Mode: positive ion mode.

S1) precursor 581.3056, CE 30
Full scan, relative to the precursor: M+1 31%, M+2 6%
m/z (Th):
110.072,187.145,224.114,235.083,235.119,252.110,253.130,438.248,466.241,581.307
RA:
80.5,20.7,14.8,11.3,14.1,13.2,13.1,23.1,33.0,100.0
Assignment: Peaks explained: 466.241 C20H32N7O6+, 110.072 C5H8N3+. Ion C25H41N8O8+, likely [M+H]+ of C25H40N8O8; structure open. Likely class: Polypeptides. Estimated probability 1.00. Elutes at 9.1 min.
Structure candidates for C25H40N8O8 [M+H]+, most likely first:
CC(C)CC(NC(=O)C(N)C(C)O)C(=O)NC(CC(N)=O)C(=O)NC(Cc1cnc[nH]1)C(=O)N1CCCC1C(=O)O (in silico) (0.06)
CCC(C)C(NC(=O)C(N)C(C)O)C(=O)NC(CC(N)=O)C(=O)NC(Cc1cnc[nH]1)C(=O)N1CCCC1C(=O)O (in silico) (0.04)
something else (0.90)

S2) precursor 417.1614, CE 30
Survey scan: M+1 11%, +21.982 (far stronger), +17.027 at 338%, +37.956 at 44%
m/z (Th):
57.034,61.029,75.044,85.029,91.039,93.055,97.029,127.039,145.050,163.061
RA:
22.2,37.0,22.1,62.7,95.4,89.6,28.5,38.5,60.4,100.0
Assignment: Fragment formulas: 163.061 C6H11O5+, 93.055 C3H9O3+, 91.039 C3H7O3+, 85.029 C4H5O2+. Ion C15H29O13+, likely [M+H]+ of C15H28O13; structure open. Likely class: Glycerolipids. Estimated probability 0.98. Elutes at 9.4 min.

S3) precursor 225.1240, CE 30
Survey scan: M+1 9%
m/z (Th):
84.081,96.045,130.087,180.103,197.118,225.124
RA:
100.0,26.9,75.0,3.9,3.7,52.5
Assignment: Fragment formulas: 130.087 C6H12NO2+, 96.045 C5H6NO+, 84.081 C5H10N+. Composition C11H17N2O3+; not identified further. Likely class: Carboxylic acids and derivatives. Estimated probability 1.00. Elutes at 9.4 min.
Structure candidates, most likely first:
2-amino-6-(3-hydroxypyridin-1-ium-1-yl)hexanoic acid, NC(CCCC[n+]1cccc(O)c1)C(=O)O as [M]+ (0.30)
NC(CCCCn1ccc(=O)cc1)C(=O)O as [M+H]+ (in silico) (0.04)
something else (0.66)

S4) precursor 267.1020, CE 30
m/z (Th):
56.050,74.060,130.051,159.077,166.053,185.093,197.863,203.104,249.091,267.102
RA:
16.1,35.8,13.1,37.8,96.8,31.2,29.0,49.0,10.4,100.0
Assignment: Assigned ions: 203.104 C8H15N2O4+, 166.053 C5H12NO3S+. Ion C9H19N2O5S+, likely [M+H]+ of C9H18N2O5S; structure open. Likely class: Carboxylic acids and derivatives. Estimated probability 0.95. Elutes at 9.2 min.
Structure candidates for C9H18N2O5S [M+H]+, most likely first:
CC(O)C(N)C(=O)NC(CCS(C)=O)C(=O)O (0.20)
CC(O)C(NC(=O)C(N)CCS(C)=O)C(=O)O (in silico) (0.07)
something else (0.73)

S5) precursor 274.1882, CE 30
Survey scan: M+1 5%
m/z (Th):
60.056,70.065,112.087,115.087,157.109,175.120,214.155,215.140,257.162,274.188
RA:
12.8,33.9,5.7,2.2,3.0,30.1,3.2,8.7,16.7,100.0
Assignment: Fragments: 257.162 C11H21N4O3+, 215.140 C10H19N2O3+, 214.155 C10H20N3O2+, 175.120 C6H15N4O2+, 112.087 C5H10N3+, 70.065 C4H8N+. Ion C11H24N5O3+, likely [M+H]+ of C11H23N5O3; structure open. Likely class: Carboxylic acids and derivatives. Estimated probability 0.98. Elutes at 9.3 min.
Structure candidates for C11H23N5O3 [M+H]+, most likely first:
Arg-Val, CC(C)C(NC(=O)C(N)CCCNC(=N)N)C(=O)O (0.20)
something else (0.80)

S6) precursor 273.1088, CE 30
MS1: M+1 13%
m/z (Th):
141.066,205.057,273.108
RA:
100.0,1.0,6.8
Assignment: Composition C11H17N2O6+; not identified further. Estimated probability 0.96. Elutes at 8.5 min.

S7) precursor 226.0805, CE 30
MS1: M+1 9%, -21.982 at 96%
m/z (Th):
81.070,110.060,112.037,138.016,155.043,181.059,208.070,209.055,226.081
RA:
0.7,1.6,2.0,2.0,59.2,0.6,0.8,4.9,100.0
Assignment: Ion C7H13N3NaO4+, likely [M+Na]+ of C7H13N3O4; structure open. Likely class: Carboxylic acids and derivatives. Estimated probability 0.99. Elutes at 9.0 min.
Structure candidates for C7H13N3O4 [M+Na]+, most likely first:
ala-asn, CC(N)C(=O)NC(CC(N)=O)C(=O)O (0.26)
Asn-Ala, CC(NC(=O)C(N)CC(N)=O)C(=O)O (0.07)
something else (0.67)

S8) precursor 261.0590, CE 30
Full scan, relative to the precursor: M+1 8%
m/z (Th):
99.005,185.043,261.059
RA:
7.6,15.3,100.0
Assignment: Fragments: 185.043 C6H10NaO5+, 99.005 C2H4NaO3+. Composition C8H14NaO8+; not identified further. Estimated probability 0.97. Elutes at 8.8 min.

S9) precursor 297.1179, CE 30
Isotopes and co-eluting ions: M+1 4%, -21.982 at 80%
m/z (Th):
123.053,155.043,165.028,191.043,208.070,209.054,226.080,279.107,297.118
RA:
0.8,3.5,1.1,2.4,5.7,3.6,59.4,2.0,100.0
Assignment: Peaks explained: 226.080 C7H13N3NaO4+, 208.070 C7H11N3NaO3+. Ion C10H18N4NaO5+, likely [M+Na]+ of C10H18N4O5; structure open. Estimated probability 0.99. Elutes at 9.1 min.
Structure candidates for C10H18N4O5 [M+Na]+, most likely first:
Ala-Asn-Ala, CC(N)C(=O)NC(CC(N)=O)C(=O)NC(C)C(=O)O (0.22)
something else (0.78)

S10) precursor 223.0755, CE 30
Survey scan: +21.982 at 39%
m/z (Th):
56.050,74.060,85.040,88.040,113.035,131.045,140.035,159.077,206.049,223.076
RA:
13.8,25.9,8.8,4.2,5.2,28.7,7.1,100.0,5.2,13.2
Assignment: Peaks explained: 159.077 C6H11N2O3+, 131.045 C4H7N2O3+, 74.060 C3H8NO+, 56.050 C3H6N+. Ion C7H15N2O4S+, likely [M+H]+ of C7H14N2O4S; structure open. Likely class: Carboxylic acids and derivatives. Estimated probability 1.00. Elutes at 9.1 min.
Structure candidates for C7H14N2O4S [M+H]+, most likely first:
2-[[(2S)-2-amino-4-methylsulfinylbutanoyl]amino]acetic acid, CS(=O)CCC(N)C(=O)NCC(=O)O (in silico) (0.17)
something else (0.83)

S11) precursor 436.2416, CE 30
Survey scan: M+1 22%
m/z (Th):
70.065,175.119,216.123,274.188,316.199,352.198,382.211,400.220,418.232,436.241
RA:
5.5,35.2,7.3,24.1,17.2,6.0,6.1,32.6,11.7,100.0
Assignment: Ion C17H34N5O8+, likely [M+H]+ of C17H33N5O8; structure open. Likely class: Carboxylic acids and derivatives. Estimated probability 0.91. Elutes at 9.4 min.

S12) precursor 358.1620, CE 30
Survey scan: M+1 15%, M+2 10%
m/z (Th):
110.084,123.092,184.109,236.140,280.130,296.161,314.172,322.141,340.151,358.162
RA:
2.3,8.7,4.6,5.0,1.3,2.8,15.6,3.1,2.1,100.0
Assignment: Fragment formulas: 322.141 C15H20N3O5+, 314.172 C14H24N3O5+, 296.161 C14H22N3O4+, 236.140 C12H18N3O2+, 184.109 C8H14N3O2+, 123.092 C7H11N2+. Composition C15H24N3O7+; not identified further. Estimated probability 0.95. Elutes at 9.2 min.

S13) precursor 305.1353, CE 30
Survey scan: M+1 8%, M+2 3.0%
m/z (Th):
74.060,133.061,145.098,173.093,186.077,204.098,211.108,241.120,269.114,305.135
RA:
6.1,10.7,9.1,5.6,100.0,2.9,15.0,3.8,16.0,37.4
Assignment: Ion formula probably C12H21N2O7+. Likely class: Carboxylic acids and derivatives. Estimated probability 0.71. Elutes at 9.5 min.
Structure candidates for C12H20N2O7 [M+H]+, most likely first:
Deoxymugineic acid (DMA), O=C(O)C(O)CCNC(CCN1CCC1C(=O)O)C(=O)O (0.33)
something else (0.67)

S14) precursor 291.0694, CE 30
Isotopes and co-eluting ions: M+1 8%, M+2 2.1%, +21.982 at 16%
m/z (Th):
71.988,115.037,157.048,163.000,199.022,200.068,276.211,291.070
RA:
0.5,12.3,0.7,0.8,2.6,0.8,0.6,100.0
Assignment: Assigned ions: 199.022 C6H8NaO6+, 157.048 C5H10NaO4+, 115.037 C3H8NaO3+. Ion C9H16NaO9+, likely [M+Na]+ of C9H16O9; structure open. Estimated probability 0.99. Elutes at 9.2 min.
Structure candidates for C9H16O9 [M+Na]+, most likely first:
O=C(O)C1OC(OCC(O)CO)C(O)C(O)C1O (in silico) (0.09)
O=C(O)C1OC(OC(CO)CO)C(O)C(O)C1O (in silico) (0.08)
something else (0.83)

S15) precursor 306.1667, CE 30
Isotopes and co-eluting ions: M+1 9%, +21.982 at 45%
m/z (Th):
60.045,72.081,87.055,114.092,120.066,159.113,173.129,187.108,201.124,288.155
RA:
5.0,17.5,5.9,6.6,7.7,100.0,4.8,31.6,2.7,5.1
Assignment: Ion C12H24N3O6+, likely [M+H]+ of C12H23N3O6; structure open. Likely class: Carboxylic acids and derivatives. Estimated probability 1.00. Elutes at 8.5 min.
Structure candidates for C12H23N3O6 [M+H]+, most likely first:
Ser-Val-Thr, CC(C)C(NC(=O)C(N)CO)C(=O)NC(C(=O)O)C(C)O (0.25)
something else (0.75)

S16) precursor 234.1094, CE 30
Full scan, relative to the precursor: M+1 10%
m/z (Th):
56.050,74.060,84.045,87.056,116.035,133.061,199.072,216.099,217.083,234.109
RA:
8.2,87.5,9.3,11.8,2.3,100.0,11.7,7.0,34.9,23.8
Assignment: Peaks explained: 217.083 C8H13N2O5+, 199.072 C8H11N2O4+, 133.061 C4H9N2O3+, 87.056 C3H7N2O+, 84.045 C4H6NO+, 74.060 C3H8NO+. Ion C8H16N3O5+, likely [M+H]+ of C8H15N3O5; structure open. Likely class: Carboxylic acids and derivatives. Estimated probability 1.00. Elutes at 9.4 min.
Structure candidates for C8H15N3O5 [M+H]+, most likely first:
Thr-Asn, CC(O)C(N)C(=O)NC(CC(N)=O)C(=O)O (0.49)
something else (0.51)

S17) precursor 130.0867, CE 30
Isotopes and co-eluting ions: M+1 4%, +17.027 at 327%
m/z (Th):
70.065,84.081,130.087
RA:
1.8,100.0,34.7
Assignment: Ion C6H12NO2+, likely [M+H]+ of C6H11NO2; structure open. Likely class: Carboxylic acids and derivatives. Estimated probability 0.97. Elutes at 9.7 min.

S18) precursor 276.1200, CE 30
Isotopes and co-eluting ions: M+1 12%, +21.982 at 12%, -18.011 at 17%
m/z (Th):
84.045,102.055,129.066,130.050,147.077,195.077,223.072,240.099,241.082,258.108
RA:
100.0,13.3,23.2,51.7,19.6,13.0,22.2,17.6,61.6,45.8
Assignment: Fragment formulas: 241.082 C10H13N2O5+, 84.045 C4H6NO+. Composition C10H18N3O6+; not identified further. Likely class: Carboxylic acids and derivatives. Estimated probability 1.00. Elutes at 9.5 min.

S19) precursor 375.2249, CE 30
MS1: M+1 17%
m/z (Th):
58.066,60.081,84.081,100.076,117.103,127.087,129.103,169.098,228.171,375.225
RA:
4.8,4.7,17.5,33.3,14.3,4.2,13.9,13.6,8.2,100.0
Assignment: Main product ions: 117.103 C5H13N2O+, 100.076 C5H10NO+, 84.081 C5H10N+. Composition C16H31N4O6+; not identified further. Likely class: Carboxylic acids and derivatives. Estimated probability 0.93. Elutes at 9.5 min.

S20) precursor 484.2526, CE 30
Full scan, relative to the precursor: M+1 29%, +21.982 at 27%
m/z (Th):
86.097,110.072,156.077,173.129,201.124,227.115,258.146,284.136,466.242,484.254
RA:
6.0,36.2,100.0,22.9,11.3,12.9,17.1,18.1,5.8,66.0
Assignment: Peaks explained: 156.077 C6H10N3O2+, 110.072 C5H8N3+. Ion C20H34N7O7+, likely [M+H]+ of C20H33N7O7; structure open. Likely class: Polypeptides. Estimated probability 1.00. Elutes at 9.2 min.

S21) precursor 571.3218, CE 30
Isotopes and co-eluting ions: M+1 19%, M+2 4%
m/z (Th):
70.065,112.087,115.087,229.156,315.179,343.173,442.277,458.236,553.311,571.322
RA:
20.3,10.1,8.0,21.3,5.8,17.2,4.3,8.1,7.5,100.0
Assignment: Assigned ions: 229.156 C11H21N2O3+, 70.065 C4H8N+. Ion C24H43N8O8+, likely [M+H]+ of C24H42N8O8; structure open. Likely class: Polypeptides. Estimated probability 1.00. Elutes at 9.3 min.

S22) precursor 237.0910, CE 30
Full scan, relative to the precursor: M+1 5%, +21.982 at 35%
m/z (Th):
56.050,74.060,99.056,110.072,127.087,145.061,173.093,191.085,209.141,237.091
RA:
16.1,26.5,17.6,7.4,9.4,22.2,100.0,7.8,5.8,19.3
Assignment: Assigned ions: 173.093 C7H13N2O3+, 145.061 C5H9N2O3+, 99.056 C4H7N2O+, 74.060 C3H8NO+. Ion C8H17N2O4S+, likely [M+H]+ of C8H16N2O4S; structure open. Likely class: Carboxylic acids and derivatives. Estimated probability 0.96. Elutes at 8.8 min.

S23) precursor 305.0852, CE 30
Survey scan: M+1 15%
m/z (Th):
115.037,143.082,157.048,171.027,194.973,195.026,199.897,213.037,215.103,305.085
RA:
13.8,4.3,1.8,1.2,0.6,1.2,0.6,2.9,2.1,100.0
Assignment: Main product ions: 213.037 C7H10NaO6+, 157.048 C5H10NaO4+, 115.037 C3H8NaO3+. Ion C10H18NaO9+, likely [M+Na]+ of C10H18O9; structure open. Estimated probability 0.98. Elutes at 8.5 min.

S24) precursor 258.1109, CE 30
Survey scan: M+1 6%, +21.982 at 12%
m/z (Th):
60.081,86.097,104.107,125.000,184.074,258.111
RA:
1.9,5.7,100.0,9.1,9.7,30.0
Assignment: Main product ions: 184.074 C5H15NO4P+, 125.000 C2H6O4P+, 104.107 C5H14NO+, 86.097 C5H12N+, 60.081 C3H10N+. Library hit: Glycero-3-phosphocholine; C8H20NO6P; [M+H]+; P(=O)([O-])(OCC[N+](C)(C)C)OCC(O)CO. Compound class: Glycerophospholipids. Elutes at 8.7 min.

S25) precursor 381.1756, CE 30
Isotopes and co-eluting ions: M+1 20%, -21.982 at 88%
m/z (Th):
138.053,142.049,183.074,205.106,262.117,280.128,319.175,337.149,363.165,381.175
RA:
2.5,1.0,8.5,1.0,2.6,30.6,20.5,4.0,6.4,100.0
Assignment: Fragment formulas: 363.165 C15H24N4NaO5+, 337.149 C13H22N4NaO5+, 319.175 C14H24N4NaO3+, 280.128 C11H19N3NaO4+, 262.117 C11H17N3NaO3+, 183.074 C6H12N2NaO3+. Ion C15H26N4NaO6+, likely [M+Na]+ of C15H26N4O6; structure open. Estimated probability 0.99. Elutes at 8.8 min.
Structure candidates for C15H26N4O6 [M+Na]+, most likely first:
CC(N)C(=O)NC(C)C(=O)N1CCCC1C(=O)NC(C(=O)O)C(C)O (in silico) (0.16)
something else (0.84)

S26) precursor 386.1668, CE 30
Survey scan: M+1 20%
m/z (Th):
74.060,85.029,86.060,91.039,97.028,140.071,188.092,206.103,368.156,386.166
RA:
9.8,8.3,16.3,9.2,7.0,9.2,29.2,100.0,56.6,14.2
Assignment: Fragments: 368.156 C14H26NO10+, 206.103 C8H16NO5+, 188.092 C8H14NO4+, 86.060 C4H8NO+. Ion C14H28NO11+, likely [M+H]+ of C14H27NO11; structure open. Likely class: Organooxygen compounds. Estimated probability 0.99. Elutes at 9.6 min.

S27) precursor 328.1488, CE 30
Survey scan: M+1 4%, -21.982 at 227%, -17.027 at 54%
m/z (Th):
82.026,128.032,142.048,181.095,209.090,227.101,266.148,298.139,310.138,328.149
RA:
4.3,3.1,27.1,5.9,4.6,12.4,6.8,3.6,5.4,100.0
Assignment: Fragment formulas: 227.101 C8H16N2NaO4+, 142.048 C4H9NNaO3+. Ion C12H23N3NaO6+, likely [M+Na]+ of C12H23N3O6; structure open. Likely class: Carboxylic acids and derivatives. Estimated probability 1.00. Elutes at 8.5 min.
Structure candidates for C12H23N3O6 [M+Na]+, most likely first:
Ser-Val-Thr, CC(C)C(NC(=O)C(N)CO)C(=O)NC(C(=O)O)C(C)O (0.43)
something else (0.57)

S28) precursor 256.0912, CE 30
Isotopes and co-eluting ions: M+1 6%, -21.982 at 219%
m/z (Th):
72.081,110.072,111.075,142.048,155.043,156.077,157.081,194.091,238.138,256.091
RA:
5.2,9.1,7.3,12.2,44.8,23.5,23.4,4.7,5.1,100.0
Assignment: Main product ions: 156.077 C6H10N3O2+, 155.043 C4H8N2NaO3+, 142.048 C4H9NNaO3+. Ion C8H15N3NaO5+, likely [M+Na]+ of C8H15N3O5; structure open. Likely class: Carboxylic acids and derivatives. Estimated probability 1.00. Elutes at 9.3 min.
Structure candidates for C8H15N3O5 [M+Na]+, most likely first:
Asn-Thr, CC(O)C(NC(=O)C(N)CC(N)=O)C(=O)O (0.15)
something else (0.85)

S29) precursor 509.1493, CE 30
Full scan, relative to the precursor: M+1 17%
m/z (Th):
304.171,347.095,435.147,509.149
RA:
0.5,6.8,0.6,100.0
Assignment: Composition C18H30NaO15+; not identified further. Estimated probability 0.95. Elutes at 9.1 min.

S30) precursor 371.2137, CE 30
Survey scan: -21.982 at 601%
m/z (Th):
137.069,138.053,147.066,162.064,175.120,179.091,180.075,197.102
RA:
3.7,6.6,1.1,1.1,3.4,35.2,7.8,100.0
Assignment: Peaks explained: 197.102 C6H14N4NaO2+, 180.075 C6H11N3NaO2+, 179.091 C6H12N4NaO+. Composition C12H28N8NaO4+; not identified further. Likely class: Carboxylic acids and derivatives. Estimated probability 0.98. Elutes at 9.6 min.

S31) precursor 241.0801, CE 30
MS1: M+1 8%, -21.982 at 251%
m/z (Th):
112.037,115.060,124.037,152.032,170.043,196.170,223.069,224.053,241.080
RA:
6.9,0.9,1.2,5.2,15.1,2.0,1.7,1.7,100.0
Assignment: Assigned ions: 224.053 C8H11NNaO5+, 223.069 C8H12N2NaO4+, 170.043 C5H9NNaO4+, 152.032 C5H7NNaO3+, 124.037 C4H7NNaO2+, 112.037 C3H7NNaO2+. Ion C8H14N2NaO5+, likely [M+Na]+ of C8H14N2O5; structure open. Likely class: Carboxylic acids and derivatives. Estimated probability 1.00. Elutes at 8.9 min.
Structure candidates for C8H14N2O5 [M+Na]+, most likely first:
Alanine glutamate, CC(N)C(=O)NC(CCC(=O)O)C(=O)O (0.25)
r-glutamyl alanine, CC(NC(=O)C(N)CCC(=O)O)C(=O)O (0.24)
CC(NC(=O)CCC(N)C(=O)O)C(=O)O (0.05)
something else (0.46)

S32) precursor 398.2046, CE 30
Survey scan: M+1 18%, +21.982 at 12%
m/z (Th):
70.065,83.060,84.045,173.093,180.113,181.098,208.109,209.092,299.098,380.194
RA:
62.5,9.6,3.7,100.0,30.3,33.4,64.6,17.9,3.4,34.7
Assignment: Peaks explained: 208.109 C10H14N3O2+, 173.093 C7H13N2O3+. Ion C17H28N5O6+, likely [M+H]+ of C17H27N5O6; structure open. Likely class: Polypeptides. Estimated probability 0.99. Elutes at 8.9 min.
Structure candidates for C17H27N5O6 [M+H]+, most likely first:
NC(=O)CCC(N)C(=O)N1CCCC1C(=O)N1CCCC1C(=O)NCC(=O)O (in silico) (0.24)
something else (0.76)

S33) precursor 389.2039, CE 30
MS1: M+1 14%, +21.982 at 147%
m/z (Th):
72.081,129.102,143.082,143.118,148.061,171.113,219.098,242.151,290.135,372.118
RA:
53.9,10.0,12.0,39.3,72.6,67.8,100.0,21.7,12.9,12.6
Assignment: Fragments: 219.098 C8H15N2O5+, 148.061 C5H10NO4+. Ion C16H29N4O7+, likely [M+H]+ of C16H28N4O7; structure open. Likely class: Polypeptides. Estimated probability 0.99. Elutes at 8.5 min.
Structure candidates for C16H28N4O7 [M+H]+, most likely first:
CC(NC(=O)C(C)NC(=O)C(N)C(C)C)C(=O)NC(CCC(=O)O)C(=O)O (in silico) (0.20)
something else (0.80)

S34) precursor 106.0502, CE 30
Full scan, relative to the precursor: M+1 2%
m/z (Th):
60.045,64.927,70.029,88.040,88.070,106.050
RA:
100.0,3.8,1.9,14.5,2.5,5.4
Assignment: Composition C3H8NO3+; not identified further. Likely class: Carboxylic acids and derivatives. Estimated probability 1.00. Elutes at 8.8 min.

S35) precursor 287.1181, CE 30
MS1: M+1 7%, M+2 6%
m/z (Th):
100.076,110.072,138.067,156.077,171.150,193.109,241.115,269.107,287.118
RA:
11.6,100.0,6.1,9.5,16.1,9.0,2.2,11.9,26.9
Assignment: Fragment formulas: 269.107 C11H17N4O2S+, 171.150 C9H19N2O+, 110.072 C5H8N3+, 100.076 C5H10NO+. Ion C11H19N4O3S+, likely [M+H]+ of C11H18N4O3S; structure open. Likely class: Carboxylic acids and derivatives. Estimated probability 0.93. Elutes at 8.7 min.
Structure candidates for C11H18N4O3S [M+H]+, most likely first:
Histidylmethionine, CSCCC(NC(=O)C(N)Cc1c[nH]cn1)C(=O)O (0.30)
methionylhistidine, CSCCC(N)C(=O)NC(Cc1cnc[nH]1)C(=O)O (0.05)
something else (0.65)

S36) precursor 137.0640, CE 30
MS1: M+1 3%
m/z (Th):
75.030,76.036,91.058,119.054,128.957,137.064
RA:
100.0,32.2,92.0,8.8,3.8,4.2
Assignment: Unassigned. Elutes at 9.3 min.

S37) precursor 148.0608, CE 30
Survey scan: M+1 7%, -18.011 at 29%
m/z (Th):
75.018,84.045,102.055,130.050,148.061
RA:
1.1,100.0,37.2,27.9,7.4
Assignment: Assigned ions: 130.050 C5H8NO3+, 102.055 C4H8NO2+, 84.045 C4H6NO+. Composition C5H10NO4+; not identified further. Likely class: Carboxylic acids and derivatives. May be an in-source fragment. Estimated probability 1.00. Elutes at 8.9 min.

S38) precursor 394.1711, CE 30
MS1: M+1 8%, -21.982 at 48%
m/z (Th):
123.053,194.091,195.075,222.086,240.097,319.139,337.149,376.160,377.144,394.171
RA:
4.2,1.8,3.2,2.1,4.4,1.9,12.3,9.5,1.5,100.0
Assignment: Fragment formulas: 376.160 C15H23N5NaO5+, 337.149 C13H22N4NaO5+, 240.097 C8H15N3NaO4+. Ion C15H25N5NaO6+, likely [M+Na]+ of C15H25N5O6; structure open. Likely class: Polypeptides. Estimated probability 0.99. Elutes at 9.0 min.
Structure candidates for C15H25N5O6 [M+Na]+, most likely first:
CC(NC(=O)C(N)CCC(N)=O)C(=O)N1CCCC1C(=O)NCC(=O)O (in silico) (0.23)
something else (0.77)

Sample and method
Source: Homo sapiens
Mass spectrometer: Thermo Q Exactive Plus Orbitrap
Sample: method: HILIC, positive mode; time: time point 15; material: jejunum lumen supernatant; factor: Time point 15
Data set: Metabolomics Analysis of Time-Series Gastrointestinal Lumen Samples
